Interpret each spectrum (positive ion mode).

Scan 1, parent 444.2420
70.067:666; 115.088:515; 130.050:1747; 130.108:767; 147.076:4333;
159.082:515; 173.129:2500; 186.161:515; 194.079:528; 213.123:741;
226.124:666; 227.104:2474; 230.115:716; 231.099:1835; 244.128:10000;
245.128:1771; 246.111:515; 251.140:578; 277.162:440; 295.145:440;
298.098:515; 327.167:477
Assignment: Ion C19H34N5O7+, likely [M+H]+ of C19H33N5O7; structure open. (p = 0.93). RT 119 s.
Ranked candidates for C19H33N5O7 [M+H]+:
- CCC(C)C(NC(=O)C(N)CO)C(=O)N1CCCC1C(=O)NC(CCC(N)=O)C(=O)O (in silico) 0.13
- CC(C)CC(NC(=O)C(N)CO)C(=O)N1CCCC1C(=O)NC(CCC(N)=O)C(=O)O (in silico) 0.06
- none of these 0.81
Peaks:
- 327.167 C14H23N4O5+
- 295.145 C18H19N2O2+
- 277.162 C13H25O6+
- 251.140 C13H19N2O3+
- 246.111 C9H16N3O5+
- 244.128 C10H18N3O4+
- 226.124 C15H16NO+
- 213.123 C10H17N2O3+
- 186.161 C9H20N3O+
- 173.129 C8H17N2O2+
- 159.082 C11H11O+
- 147.076 C5H11N2O3+
- 130.050 C5H8NO3+
- 115.088 C5H11N2O+
- 70.067 C4H8N+

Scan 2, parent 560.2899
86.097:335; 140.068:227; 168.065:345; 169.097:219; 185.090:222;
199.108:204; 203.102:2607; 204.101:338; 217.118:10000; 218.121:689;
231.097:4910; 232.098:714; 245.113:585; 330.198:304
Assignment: Ion C24H42N5O10+, likely [M+H]+ of C24H41N5O10; structure open. (p = 0.99). RT 131 s.
Ranked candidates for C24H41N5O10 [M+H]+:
- CCC(C)C(NC(=O)C(CCC(=O)O)NC(=O)C(N)C(C)O)C(=O)N1CCCC1C(=O)NC(C(=O)O)C(C)O (in silico) 0.12
- CC(C)CC(NC(=O)C(CCC(=O)O)NC(=O)C(N)C(C)O)C(=O)N1CCCC1C(=O)NC(C(=O)O)C(C)O (in silico) 0.07
- none of these 0.81
Peaks:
- 245.113 C10H17N2O5+
- 231.097 C9H15N2O5+
- 217.118 C9H17N2O4+
- 203.102 C8H15N2O4+

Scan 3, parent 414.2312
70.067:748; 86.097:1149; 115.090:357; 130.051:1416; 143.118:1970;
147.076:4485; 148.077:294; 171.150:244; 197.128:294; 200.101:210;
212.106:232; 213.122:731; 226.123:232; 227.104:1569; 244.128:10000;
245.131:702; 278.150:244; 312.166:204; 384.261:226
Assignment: Ion C18H32N5O6+, likely [M+H]+ of C18H31N5O6; structure open. (p = 0.95). RT 116 s.
Ranked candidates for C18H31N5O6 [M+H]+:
- CC(C)CC(NC(=O)CN)C(=O)N1CCCC1C(=O)NC(CCC(N)=O)C(=O)O (in silico) 0.06
- CCC(C)C(NC(=O)CN)C(=O)N1CCCC1C(=O)NC(CCC(N)=O)C(=O)O (in silico) 0.05
- none of these 0.89
Peaks:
- 213.122 C10H17N2O3+
- 147.076 C5H11N2O3+
- 143.118 C7H15N2O+
- 130.051 C5H8NO3+
- 86.097 C5H12N+

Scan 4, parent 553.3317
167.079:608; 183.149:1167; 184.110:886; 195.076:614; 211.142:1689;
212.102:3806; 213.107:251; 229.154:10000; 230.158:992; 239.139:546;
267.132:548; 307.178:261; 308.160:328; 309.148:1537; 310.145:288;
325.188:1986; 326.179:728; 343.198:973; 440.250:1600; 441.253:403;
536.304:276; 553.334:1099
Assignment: Ion C26H45N6O7+, likely [M+H]+ of C26H44N6O7; structure open. (p = 1.00). RT 149 s.
Peaks:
- 553.334 C26H45N6O7+ (precursor)
- 325.188 C15H25N4O4+
- 239.139 C12H19N2O3+
- 229.154 C11H21N2O3+
- 212.102 C9H14N3O3+
- 195.076 C9H11N2O3+
- 183.149 C10H19N2O+

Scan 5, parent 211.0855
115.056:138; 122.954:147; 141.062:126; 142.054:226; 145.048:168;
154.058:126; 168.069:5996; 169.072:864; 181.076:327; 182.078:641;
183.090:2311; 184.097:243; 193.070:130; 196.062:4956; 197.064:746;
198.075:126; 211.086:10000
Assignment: Best structure, with high confidence: Pyocyanin, C[n+]1c2ccccc2nc2c([O-])cccc21 (C13H10N2O, [M+H]+). (p = 0.90). RT 112 s.
Ranked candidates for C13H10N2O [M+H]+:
- Pyocyanin, C[n+]1c2ccccc2nc2c([O-])cccc21 0.90
- none of these 0.10
Peaks:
- 211.086 C13H11N2O+ (precursor)
- 183.090 C12H11N2+ loss of CO
- 181.076 C12H9N2+ loss of CH2O

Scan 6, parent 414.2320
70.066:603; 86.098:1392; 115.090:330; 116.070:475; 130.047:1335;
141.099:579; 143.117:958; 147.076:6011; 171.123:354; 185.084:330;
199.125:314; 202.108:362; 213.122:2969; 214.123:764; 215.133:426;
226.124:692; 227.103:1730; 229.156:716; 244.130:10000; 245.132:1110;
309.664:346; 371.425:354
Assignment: Ion C18H32N5O6+, likely [M+H]+ of C18H31N5O6; structure open. (p = 0.95). RT 118 s.
Ranked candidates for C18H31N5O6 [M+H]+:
- CCC(C)C(NC(=O)CN)C(=O)N1CCCC1C(=O)NC(CCC(N)=O)C(=O)O (in silico) 0.11
- CC(C)CC(NC(=O)CN)C(=O)N1CCCC1C(=O)NC(CCC(N)=O)C(=O)O (in silico) 0.10
- none of these 0.79
Peaks:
- 244.130 C10H18N3O4+
- 227.103 C10H15N2O4+
- 226.124 C15H16NO+
- 147.076 C5H11N2O3+
- 143.117 C7H15N2O+
- 116.070 C5H10NO2+
- 86.098 C5H12N+
- 70.066 C4H8N+

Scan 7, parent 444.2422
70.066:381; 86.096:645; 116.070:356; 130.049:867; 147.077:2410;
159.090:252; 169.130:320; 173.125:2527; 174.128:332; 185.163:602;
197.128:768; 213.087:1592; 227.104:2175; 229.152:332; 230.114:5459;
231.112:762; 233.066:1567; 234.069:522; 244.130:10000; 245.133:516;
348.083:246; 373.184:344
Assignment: Ion C19H34N5O7+, likely [M+H]+ of C19H33N5O7; structure open. (p = 0.95). RT 114 s.
Ranked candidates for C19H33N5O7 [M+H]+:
- CCC(C)C(NC(=O)C(N)CO)C(=O)N1CCCC1C(=O)NC(CCC(N)=O)C(=O)O (in silico) 0.08
- CC(C)CC(NC(=O)C(N)CO)C(=O)N1CCCC1C(=O)NC(CCC(N)=O)C(=O)O (in silico) 0.04
- none of these 0.88
Peaks:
- 244.130 C10H18N3O4+
- 231.112 C13H15N2O2+
- 230.114 C9H16N3O4+
- 213.087 C9H13N2O4+
- 197.128 C10H17N2O2+
- 147.077 C5H11N2O3+
- 130.049 C5H8NO3+
- 86.096 C5H12N+

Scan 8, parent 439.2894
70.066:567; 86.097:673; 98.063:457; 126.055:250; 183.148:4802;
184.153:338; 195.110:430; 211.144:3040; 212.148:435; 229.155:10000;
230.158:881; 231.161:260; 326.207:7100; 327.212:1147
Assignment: Ion C22H39N4O5+, likely [M+H]+ of C22H38N4O5; structure open. Class: Polypeptides. (p = 1.00). RT 154 s.
Ranked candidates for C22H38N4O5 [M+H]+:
- CC(C)CC(N)C(=O)N1CCCC1C(=O)N1CCCC1C(=O)NC(CC(C)C)C(=O)O 0.13
- CCC(C)C(N)C(=O)N1CCCC1C(=O)N1CCCC1C(=O)NC(CC(C)C)C(=O)O (in silico) 0.06
- CCC(C)C(N)C(=O)N1CCCC1C(=O)N1CCCC1C(=O)NC(C(=O)O)C(C)CC (in silico) 0.05
- CCC(C)C(NC(=O)C1CCCN1C(=O)C1CCCN1C(=O)C(N)CC(C)C)C(=O)O (in silico) 0.04
- none of these 0.72
Peaks:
- 326.207 C16H28N3O4+
- 229.155 C11H21N2O3+
- 211.144 C11H19N2O2+
- 183.148 C10H19N2O+
- 86.097 C5H12N+
- 70.066 C4H8N+

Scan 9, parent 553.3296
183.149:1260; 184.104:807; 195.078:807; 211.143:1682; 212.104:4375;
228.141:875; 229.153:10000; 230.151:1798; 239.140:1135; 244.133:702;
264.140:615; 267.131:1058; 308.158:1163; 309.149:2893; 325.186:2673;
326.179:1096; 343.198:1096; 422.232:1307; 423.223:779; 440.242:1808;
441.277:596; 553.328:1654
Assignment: Ion C26H45N6O7+, likely [M+H]+ of C26H44N6O7; structure open. Class: Peptidomimetics. (p = 0.96). RT 147 s.
Peaks:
- 553.328 C26H45N6O7+ (precursor)
- 441.277 C20H37N6O5+
- 309.149 C9H21N6O6+
- 267.131 C8H19N4O6+
- 264.140 C18H18NO+
- 244.133 C15H18NO2+
- 239.140 C12H19N2O3+
- 230.151 C10H20N3O3+
- 229.153 C11H21N2O3+
- 212.104 C9H14N3O3+
- 211.143 C11H19N2O2+
- 183.149 C10H19N2O+

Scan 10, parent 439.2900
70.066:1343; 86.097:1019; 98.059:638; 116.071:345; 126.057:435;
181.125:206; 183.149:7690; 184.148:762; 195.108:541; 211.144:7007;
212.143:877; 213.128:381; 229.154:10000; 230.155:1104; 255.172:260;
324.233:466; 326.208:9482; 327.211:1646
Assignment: Ion C22H39N4O5+, likely [M+H]+ of C22H38N4O5; structure open. Class: Polypeptides. (p = 0.98). RT 156 s.
Ranked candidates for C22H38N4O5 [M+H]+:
- CC(C)CC(N)C(=O)N1CCCC1C(=O)N1CCCC1C(=O)NC(CC(C)C)C(=O)O 0.09
- CCC(C)C(N)C(=O)N1CCCC1C(=O)N1CCCC1C(=O)NC(CC(C)C)C(=O)O (in silico) 0.07
- CCC(C)C(NC(=O)C1CCCN1C(=O)C1CCCN1C(=O)C(N)CC(C)C)C(=O)O (in silico) 0.04
- CCC(C)C(N)C(=O)N1CCCC1C(=O)N1CCCC1C(=O)NC(C(=O)O)C(C)CC (in silico) 0.04
- none of these 0.76
Peaks:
- 229.154 C11H21N2O3+
- 212.143 C15H18N+
- 211.144 C11H19N2O2+
- 195.108 C5H15N4O4+
- 183.149 C10H19N2O+
- 126.057 C6H8NO2+
- 98.059 C5H8NO+
- 86.097 C5H12N+
- 70.066 C4H8N+

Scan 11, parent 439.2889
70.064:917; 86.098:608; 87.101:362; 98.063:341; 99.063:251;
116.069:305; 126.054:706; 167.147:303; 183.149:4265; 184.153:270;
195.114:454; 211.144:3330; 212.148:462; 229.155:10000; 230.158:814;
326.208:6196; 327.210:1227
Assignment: Ion C22H39N4O5+, likely [M+H]+ of C22H38N4O5; structure open. (p = 0.99). RT 151 s.
Ranked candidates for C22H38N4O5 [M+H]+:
- CC(C)CC(N)C(=O)N1CCCC1C(=O)N1CCCC1C(=O)NC(CC(C)C)C(=O)O 0.13
- CCC(C)C(N)C(=O)N1CCCC1C(=O)N1CCCC1C(=O)NC(CC(C)C)C(=O)O (in silico) 0.06
- CCC(C)C(N)C(=O)N1CCCC1C(=O)N1CCCC1C(=O)NC(C(=O)O)C(C)CC (in silico) 0.05
- CCC(C)C(NC(=O)C1CCCN1C(=O)C1CCCN1C(=O)C(N)CC(C)C)C(=O)O (in silico) 0.04
- none of these 0.72
Peaks:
- 229.155 C11H21N2O3+
- 211.144 C11H19N2O2+
- 195.114 C10H15N2O2+
- 183.149 C10H19N2O+
- 86.098 C5H12N+
- 70.064 C4H8N+

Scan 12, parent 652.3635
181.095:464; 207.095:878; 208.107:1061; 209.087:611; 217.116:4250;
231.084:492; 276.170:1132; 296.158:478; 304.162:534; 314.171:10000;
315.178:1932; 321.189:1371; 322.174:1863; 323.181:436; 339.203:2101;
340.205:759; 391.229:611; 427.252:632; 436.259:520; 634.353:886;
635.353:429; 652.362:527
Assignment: Ion C30H50N7O9+, likely [M+H]+ of C30H49N7O9; structure open. (p = 0.94). RT 131 s.
Ranked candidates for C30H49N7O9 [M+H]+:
- CC(C)CC(NC(=O)C1CCCN1C(=O)C(N)CCC(N)=O)C(=O)N1CCCC1C(=O)N1CCCC1C(=O)NC(C(=O)O)C(C)O (in silico) 0.16
- none of these 0.84
Peaks:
- 652.362 C30H50N7O9+ (precursor)
- 634.353 C30H48N7O8+ loss of H2O
- 304.162 C11H22N5O5+
- 276.170 C15H22N3O2+
- 209.087 C5H13N4O5+
- 208.107 C10H14N3O2+

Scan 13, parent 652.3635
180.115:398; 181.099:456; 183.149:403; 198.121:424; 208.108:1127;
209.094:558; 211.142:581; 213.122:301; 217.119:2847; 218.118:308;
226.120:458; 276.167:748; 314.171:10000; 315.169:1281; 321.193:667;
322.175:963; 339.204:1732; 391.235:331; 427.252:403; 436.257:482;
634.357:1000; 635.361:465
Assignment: Ion C30H50N7O9+, likely [M+H]+ of C30H49N7O9; structure open. Class: Polypeptides. (p = 0.95). RT 129 s.
Ranked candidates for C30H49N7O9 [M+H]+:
- CC(C)CC(NC(=O)C1CCCN1C(=O)C(N)CCC(N)=O)C(=O)N1CCCC1C(=O)N1CCCC1C(=O)NC(C(=O)O)C(C)O (in silico) 0.16
- none of these 0.84
Peaks:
- 634.357 C30H48N7O8+ loss of H2O
- 208.108 C10H14N3O2+
- 183.149 C10H19N2O+
- 181.099 C9H13N2O2+

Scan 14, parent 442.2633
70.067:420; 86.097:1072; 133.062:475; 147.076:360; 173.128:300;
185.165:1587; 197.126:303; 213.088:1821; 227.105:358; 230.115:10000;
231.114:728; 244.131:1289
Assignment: Ion C20H36N5O6+, likely [M+H]+ of C20H35N5O6; structure open. (p = 0.96). RT 112 s.
Ranked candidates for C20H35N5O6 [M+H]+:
- CCC(C)C(N)C(=O)NC(C(=O)N1CCCC1C(=O)NC(CC(N)=O)C(=O)O)C(C)C (in silico) 0.10
- CC(C)CC(N)C(=O)NC(C(=O)N1CCCC1C(=O)NC(CC(N)=O)C(=O)O)C(C)C (in silico) 0.07
- none of these 0.83
Peaks:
- 244.131 C10H18N3O4+
- 230.115 C9H16N3O4+
- 213.088 C9H13N2O4+
- 185.165 C10H21N2O+
- 133.062 C4H9N2O3+
- 86.097 C5H12N+

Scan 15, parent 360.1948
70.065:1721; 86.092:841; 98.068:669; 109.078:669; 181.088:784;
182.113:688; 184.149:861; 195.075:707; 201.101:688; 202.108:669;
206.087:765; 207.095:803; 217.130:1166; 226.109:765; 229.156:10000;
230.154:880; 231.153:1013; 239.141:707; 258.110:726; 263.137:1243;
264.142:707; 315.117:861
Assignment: The ion is C19H26N3O4+. Possibly formed in the source. (p = 0.92). RT 148 s.
Peaks:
- 263.137 C14H19N2O3+ loss of C5H7NO
- 258.110 C15H16NO3+
- 230.154 C15H20NO+
- 229.156 C11H21N2O3+
- 226.109 C11H16NO4+
- 202.108 C9H16NO4+
- 201.101 C12H13N2O+
- 195.075 C9H11N2O3+
- 182.113 C5H16N3O4+
- 70.065 C4H8N+

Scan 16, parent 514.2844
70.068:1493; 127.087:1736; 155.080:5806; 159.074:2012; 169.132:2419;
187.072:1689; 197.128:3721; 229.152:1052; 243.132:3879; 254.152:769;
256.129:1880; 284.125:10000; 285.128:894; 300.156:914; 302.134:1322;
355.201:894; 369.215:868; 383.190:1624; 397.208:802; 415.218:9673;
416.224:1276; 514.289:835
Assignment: Ion C23H40N5O8+, likely [M+H]+ of C23H39N5O8; structure open. (p = 0.96). RT 137 s.
Peaks:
- 514.289 C23H40N5O8+ (precursor)
- 415.218 C18H31N4O7+ loss of C5H9NO
- 397.208 C18H29N4O6+
- 383.190 C17H27N4O6+
- 300.156 C13H22N3O5+
- 284.125 C12H18N3O5+
- 256.129 C11H18N3O4+
- 229.152 C11H21N2O3+
- 197.128 C10H17N2O2+
- 187.072 C7H11N2O4+
- 155.080 C7H11N2O2+
- 127.087 C6H11N2O+

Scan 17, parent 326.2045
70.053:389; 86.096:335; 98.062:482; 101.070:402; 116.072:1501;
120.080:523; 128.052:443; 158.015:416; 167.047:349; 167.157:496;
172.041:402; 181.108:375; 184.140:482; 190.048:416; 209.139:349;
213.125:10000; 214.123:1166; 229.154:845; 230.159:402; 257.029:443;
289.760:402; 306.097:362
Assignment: Ion C16H28N3O4+, likely [M+H]+ of C16H27N3O4; structure open. (p = 0.91). RT 115 s.
Ranked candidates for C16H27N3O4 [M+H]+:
- Ile-Pro-Pro, CCC(C)C(N)C(=O)N1CCCC1C(=O)N1CCCC1C(=O)O 0.39
- Leu-Pro-Pro, CC(C)CC(N)C(=O)N1CCCC1C(=O)N1CCCC1C(=O)O 0.24
- none of these 0.37
Peaks:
- 229.154 C11H21N2O3+ loss of C5H7NO
- 214.123 C14H16NO+
- 172.041 C10H6NO2+
- 120.080 C8H10N+
- 116.072 C5H10NO2+
- 101.070 C4H9N2O+
- 98.062 C5H8NO+

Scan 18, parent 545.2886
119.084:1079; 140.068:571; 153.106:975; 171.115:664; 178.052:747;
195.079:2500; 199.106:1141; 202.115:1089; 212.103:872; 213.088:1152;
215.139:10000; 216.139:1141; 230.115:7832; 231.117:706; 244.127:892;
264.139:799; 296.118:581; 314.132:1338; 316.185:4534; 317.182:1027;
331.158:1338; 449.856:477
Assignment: Ion C23H41N6O9+, likely [M+H]+ of C23H40N6O9; structure open. (p = 0.96). RT 115 s.
Ranked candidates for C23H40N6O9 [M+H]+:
- CC(C)C(NC(=O)C1CCCN1C(=O)C(NC(=O)C(CCC(N)=O)NC(=O)C(N)C(C)O)C(C)O)C(=O)O (in silico) 0.22
- none of these 0.78
Peaks:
- 264.139 C18H18NO+
- 216.139 C14H18NO+
- 215.139 C10H19N2O3+
- 212.103 C9H14N3O3+
- 199.106 C9H15N2O3+
- 171.115 C13H15+
- 119.084 C9H11+

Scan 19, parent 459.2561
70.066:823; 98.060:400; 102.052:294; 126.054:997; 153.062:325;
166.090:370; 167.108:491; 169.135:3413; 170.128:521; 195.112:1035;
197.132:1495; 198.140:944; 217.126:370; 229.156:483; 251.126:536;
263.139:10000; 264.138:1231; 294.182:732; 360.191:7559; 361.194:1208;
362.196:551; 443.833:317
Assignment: Ion C24H35N4O5+, likely [M+H]+ of C24H34N4O5; structure open. (p = 0.96). RT 150 s.
Ranked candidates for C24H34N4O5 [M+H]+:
- CC(C)C(N)C(=O)N1CCCC1C(=O)N1CCCC1C(=O)NC(Cc1ccccc1)C(=O)O (in silico) 0.23
- none of these 0.77
Peaks:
- 360.191 C19H26N3O4+ loss of C5H9NO
- 294.182 C15H24N3O3+
- 264.138 C18H18NO+
- 263.139 C14H19N2O3+
- 251.126 C14H19O4+
- 229.156 C11H21N2O3+
- 197.132 C15H17+
- 195.112 C10H15N2O2+
- 170.128 C8H16N3O+
- 169.135 C9H17N2O+
- 167.108 C10H15O2+
- 98.060 C5H8NO+
- 70.066 C4H8N+

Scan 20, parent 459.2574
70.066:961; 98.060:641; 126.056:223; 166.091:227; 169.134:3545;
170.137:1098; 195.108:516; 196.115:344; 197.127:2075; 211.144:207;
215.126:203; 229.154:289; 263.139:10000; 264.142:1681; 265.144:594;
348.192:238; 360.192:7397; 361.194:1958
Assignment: Ion C24H35N4O5+, likely [M+H]+ of C24H34N4O5; structure open. (p = 0.98). RT 152 s.
Ranked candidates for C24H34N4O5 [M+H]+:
- CC(C)C(N)C(=O)N1CCCC1C(=O)N1CCCC1C(=O)NC(Cc1ccccc1)C(=O)O (in silico) 0.23
- none of these 0.77
Peaks:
- 360.192 C19H26N3O4+ loss of C5H9NO
- 263.139 C14H19N2O3+
- 197.127 C10H17N2O2+
- 195.108 C5H15N4O4+
- 169.134 C9H17N2O+
- 98.060 C5H8NO+
- 70.066 C4H8N+

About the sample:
Sample origin: Pseudomonas aeruginosa
Mass spectrometer: microTOF LC
Preparation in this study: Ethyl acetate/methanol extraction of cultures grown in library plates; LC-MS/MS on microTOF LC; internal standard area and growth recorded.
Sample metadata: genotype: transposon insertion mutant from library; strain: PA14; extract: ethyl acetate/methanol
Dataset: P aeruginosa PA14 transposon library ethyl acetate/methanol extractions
